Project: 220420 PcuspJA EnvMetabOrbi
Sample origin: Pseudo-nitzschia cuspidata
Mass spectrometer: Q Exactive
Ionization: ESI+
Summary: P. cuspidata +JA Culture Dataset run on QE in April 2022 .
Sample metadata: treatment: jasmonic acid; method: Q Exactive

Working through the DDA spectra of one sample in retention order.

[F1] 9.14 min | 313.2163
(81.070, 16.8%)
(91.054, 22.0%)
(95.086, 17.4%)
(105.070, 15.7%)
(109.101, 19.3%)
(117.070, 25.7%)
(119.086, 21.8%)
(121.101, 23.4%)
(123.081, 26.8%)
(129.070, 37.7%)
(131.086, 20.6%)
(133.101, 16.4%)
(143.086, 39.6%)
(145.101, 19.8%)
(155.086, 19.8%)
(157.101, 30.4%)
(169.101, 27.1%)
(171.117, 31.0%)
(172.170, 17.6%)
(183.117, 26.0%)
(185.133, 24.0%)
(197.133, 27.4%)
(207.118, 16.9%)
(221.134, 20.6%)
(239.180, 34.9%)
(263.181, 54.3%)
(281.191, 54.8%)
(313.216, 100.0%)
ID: The ion is C21H29O2+.

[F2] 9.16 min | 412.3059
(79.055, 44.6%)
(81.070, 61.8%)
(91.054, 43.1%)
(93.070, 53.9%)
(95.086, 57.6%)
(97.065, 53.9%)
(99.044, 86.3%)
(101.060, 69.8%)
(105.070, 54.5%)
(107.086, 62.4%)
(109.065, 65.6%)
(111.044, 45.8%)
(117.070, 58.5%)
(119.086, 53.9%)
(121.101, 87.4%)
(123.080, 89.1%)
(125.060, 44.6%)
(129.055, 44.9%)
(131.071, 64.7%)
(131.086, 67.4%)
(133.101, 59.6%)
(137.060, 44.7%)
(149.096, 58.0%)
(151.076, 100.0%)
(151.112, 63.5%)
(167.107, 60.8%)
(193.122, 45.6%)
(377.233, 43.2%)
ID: Fragments: 151.076 C9H11O2+, 99.044 C5H7O2+. The ion is C23H42NO5+.

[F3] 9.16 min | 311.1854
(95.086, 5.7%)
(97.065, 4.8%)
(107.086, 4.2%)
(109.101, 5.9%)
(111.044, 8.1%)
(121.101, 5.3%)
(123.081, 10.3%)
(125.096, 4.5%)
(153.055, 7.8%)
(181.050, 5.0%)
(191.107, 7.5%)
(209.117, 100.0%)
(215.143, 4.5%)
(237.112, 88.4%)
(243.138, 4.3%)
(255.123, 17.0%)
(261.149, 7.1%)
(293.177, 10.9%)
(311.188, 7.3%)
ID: Best ion formula, uncertain: C17H27O5+.

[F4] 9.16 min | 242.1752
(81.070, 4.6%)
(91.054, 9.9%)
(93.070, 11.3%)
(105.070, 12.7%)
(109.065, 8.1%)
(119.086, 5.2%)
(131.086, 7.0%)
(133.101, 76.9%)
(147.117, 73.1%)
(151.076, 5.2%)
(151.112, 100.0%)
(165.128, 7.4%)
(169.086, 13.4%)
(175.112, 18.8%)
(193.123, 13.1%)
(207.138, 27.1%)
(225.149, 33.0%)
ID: Assigned ions: 225.149 C13H21O3+, 151.112 C10H15O+, 147.117 C11H15+. The ion is C13H24NO3+.

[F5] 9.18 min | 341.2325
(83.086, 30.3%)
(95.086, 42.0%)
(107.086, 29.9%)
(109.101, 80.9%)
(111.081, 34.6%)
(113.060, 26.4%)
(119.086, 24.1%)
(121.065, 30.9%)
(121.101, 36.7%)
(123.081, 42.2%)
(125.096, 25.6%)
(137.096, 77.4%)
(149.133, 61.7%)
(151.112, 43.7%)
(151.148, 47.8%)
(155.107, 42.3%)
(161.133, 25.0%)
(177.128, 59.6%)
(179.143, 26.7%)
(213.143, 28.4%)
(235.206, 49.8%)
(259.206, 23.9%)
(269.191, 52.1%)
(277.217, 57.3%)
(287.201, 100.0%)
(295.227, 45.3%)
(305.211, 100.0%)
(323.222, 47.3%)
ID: Main product ions: 305.211 C19H29O3+, 287.201 C19H27O2+. The ion is C19H33O5+.

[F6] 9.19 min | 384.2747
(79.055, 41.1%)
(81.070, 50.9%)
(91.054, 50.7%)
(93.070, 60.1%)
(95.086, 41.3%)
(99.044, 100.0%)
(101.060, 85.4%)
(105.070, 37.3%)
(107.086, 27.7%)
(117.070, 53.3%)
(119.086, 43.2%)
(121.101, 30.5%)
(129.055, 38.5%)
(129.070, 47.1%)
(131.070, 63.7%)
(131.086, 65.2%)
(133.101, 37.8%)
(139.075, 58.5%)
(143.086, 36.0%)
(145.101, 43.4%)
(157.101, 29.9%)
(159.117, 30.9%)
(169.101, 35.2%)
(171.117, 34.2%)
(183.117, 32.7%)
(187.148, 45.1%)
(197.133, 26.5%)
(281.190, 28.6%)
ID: Fragment formulas: 101.060 C5H9O2+, 99.044 C5H7O2+. The ion is C21H38NO5+.

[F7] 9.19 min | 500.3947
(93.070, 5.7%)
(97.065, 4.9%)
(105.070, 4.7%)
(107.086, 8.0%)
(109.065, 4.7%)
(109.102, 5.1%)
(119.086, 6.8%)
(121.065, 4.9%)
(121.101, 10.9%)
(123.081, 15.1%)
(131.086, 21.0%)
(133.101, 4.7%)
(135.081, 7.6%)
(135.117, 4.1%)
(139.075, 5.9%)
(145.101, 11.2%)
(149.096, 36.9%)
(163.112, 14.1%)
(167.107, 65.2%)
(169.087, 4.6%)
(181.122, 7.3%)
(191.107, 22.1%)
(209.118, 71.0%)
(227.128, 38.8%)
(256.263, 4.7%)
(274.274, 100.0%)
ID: Peaks explained: 274.274 C16H36NO2+, 209.118 C12H17O3+. The ion is C28H54NO6+.

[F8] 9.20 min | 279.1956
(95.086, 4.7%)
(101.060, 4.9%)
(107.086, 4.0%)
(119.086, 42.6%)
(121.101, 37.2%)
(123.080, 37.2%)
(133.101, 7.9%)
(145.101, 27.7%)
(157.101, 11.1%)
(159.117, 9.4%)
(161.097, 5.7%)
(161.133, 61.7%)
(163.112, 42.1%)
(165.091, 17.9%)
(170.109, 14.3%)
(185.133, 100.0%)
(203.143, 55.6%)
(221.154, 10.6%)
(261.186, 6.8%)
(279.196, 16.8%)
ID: The ion is C17H27O3+.

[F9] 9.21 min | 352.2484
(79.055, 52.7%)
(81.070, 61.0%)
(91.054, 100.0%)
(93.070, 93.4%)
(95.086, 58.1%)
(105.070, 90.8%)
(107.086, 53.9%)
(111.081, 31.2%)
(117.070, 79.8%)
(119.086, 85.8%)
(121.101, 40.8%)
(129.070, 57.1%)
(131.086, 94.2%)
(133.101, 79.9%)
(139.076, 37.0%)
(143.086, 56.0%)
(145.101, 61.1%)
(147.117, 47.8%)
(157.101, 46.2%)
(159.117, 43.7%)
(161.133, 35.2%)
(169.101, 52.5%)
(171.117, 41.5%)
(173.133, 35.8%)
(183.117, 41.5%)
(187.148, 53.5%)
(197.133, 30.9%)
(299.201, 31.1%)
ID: C20H34NO4+; most likely C20H30O4 as [M+NH4]+. No structure assigned.

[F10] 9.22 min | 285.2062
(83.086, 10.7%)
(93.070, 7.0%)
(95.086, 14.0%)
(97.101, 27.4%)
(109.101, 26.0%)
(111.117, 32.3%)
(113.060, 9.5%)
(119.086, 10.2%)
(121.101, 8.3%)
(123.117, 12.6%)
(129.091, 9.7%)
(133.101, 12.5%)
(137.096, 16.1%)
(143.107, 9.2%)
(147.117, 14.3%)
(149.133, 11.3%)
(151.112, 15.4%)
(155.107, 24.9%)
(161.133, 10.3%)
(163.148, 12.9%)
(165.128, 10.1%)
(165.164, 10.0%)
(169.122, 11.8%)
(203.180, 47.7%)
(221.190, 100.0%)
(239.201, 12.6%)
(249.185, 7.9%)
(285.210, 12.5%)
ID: The ion is C16H29O4+.

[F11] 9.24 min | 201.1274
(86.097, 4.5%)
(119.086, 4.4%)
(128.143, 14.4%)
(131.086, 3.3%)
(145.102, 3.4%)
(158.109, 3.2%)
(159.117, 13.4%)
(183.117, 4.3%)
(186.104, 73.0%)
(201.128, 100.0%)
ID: The ion is C14H17O+.

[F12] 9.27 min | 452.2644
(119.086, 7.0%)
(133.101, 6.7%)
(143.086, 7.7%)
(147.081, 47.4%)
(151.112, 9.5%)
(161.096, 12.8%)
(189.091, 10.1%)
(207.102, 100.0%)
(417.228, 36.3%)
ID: C24H38NO7+; most likely C24H34O7 as [M+NH4]+. No structure assigned.

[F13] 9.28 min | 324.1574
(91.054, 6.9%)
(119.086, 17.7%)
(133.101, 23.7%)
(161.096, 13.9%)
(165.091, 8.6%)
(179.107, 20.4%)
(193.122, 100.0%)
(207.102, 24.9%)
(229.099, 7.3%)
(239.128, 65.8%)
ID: The ion is C14H27ClNO5+.

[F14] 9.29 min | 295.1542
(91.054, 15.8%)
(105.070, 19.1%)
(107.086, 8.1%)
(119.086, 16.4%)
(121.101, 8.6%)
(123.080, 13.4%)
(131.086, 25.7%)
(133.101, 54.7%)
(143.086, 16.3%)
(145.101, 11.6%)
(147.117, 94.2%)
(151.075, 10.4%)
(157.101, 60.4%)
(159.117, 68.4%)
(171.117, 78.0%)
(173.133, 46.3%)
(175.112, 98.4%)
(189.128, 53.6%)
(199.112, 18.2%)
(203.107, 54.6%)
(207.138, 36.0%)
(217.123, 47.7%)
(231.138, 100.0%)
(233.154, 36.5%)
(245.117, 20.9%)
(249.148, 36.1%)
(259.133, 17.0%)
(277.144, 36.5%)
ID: C16H23O5+; most likely C16H22O5 as [M+H]+. No structure assigned.

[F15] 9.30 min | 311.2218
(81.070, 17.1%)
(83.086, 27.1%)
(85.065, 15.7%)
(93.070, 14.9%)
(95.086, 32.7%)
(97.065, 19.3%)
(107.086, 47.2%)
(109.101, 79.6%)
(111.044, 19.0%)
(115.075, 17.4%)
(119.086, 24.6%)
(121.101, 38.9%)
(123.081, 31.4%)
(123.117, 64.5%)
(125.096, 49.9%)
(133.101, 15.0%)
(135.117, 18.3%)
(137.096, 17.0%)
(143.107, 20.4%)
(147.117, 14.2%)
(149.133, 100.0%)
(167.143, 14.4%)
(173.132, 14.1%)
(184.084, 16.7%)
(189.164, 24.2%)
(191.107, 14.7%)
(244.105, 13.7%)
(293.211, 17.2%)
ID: Peaks explained: 149.133 C11H17+, 109.101 C8H13+. The ion is C18H31O4+.

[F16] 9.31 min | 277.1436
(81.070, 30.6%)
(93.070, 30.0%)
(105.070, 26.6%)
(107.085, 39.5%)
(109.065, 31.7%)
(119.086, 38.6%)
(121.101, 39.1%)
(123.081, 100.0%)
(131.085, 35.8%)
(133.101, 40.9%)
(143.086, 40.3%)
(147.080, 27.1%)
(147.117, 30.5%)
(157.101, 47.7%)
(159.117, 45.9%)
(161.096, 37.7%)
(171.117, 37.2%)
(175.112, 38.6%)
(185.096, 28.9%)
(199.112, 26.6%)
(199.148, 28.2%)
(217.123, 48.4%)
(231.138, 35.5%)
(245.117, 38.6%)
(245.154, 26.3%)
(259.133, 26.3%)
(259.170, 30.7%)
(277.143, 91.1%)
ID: The ion is C16H21O4+. Possibly an in-source product of F14.

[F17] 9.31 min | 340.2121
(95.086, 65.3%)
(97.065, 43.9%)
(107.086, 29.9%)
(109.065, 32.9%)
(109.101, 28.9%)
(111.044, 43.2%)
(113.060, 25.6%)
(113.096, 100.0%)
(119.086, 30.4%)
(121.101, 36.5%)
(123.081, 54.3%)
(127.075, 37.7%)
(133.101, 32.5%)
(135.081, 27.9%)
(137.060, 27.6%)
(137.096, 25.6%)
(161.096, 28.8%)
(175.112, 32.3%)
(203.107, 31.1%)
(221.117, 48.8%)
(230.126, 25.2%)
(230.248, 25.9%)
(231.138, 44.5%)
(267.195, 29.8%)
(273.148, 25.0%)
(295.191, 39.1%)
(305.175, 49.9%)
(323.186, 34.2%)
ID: The ion is C18H30NO5+.

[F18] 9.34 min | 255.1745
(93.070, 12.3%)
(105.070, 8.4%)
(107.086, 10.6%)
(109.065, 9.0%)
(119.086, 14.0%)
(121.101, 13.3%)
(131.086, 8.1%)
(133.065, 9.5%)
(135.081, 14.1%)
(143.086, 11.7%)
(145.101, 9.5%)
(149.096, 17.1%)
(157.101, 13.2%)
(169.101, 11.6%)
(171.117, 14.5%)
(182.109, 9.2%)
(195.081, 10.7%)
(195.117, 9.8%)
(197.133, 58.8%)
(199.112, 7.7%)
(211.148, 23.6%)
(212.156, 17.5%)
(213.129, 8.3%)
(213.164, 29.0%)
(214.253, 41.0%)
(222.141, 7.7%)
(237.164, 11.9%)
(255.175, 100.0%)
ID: The ion is C18H23O+.

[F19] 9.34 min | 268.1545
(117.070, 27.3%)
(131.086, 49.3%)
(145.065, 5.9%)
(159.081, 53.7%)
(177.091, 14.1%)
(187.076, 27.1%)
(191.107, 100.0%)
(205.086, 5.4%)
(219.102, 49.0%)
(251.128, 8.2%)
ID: The ion is C14H22NO4+.

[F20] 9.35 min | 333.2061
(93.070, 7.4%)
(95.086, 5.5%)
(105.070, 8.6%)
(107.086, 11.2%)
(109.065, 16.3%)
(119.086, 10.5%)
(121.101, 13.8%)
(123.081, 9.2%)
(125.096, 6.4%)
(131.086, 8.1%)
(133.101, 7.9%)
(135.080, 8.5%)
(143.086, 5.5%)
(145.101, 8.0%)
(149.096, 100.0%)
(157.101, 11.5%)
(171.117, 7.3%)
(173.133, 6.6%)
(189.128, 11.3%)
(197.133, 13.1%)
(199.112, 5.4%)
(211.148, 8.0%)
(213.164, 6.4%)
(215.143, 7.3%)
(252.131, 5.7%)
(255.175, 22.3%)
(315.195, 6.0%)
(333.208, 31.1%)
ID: The ion is C20H29O4+.

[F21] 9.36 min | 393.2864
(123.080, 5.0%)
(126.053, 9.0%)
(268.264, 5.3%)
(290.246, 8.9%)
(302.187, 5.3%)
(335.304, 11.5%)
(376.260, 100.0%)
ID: C21H37N4O3+ fits the precursor and fragments; [M+H]+ of C21H36N4O3. Structure not assigned.

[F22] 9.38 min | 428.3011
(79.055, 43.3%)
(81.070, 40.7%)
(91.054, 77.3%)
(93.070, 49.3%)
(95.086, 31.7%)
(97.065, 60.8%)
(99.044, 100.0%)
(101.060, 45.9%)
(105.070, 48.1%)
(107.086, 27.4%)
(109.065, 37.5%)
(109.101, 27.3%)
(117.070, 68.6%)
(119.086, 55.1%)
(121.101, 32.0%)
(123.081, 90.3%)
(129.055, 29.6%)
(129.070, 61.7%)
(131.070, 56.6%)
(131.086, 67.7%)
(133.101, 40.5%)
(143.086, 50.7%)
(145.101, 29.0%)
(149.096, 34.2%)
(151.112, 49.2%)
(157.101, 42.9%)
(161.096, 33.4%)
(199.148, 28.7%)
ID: C23H42NO6+; most likely C23H38O6 as [M+NH4]+. No structure assigned.
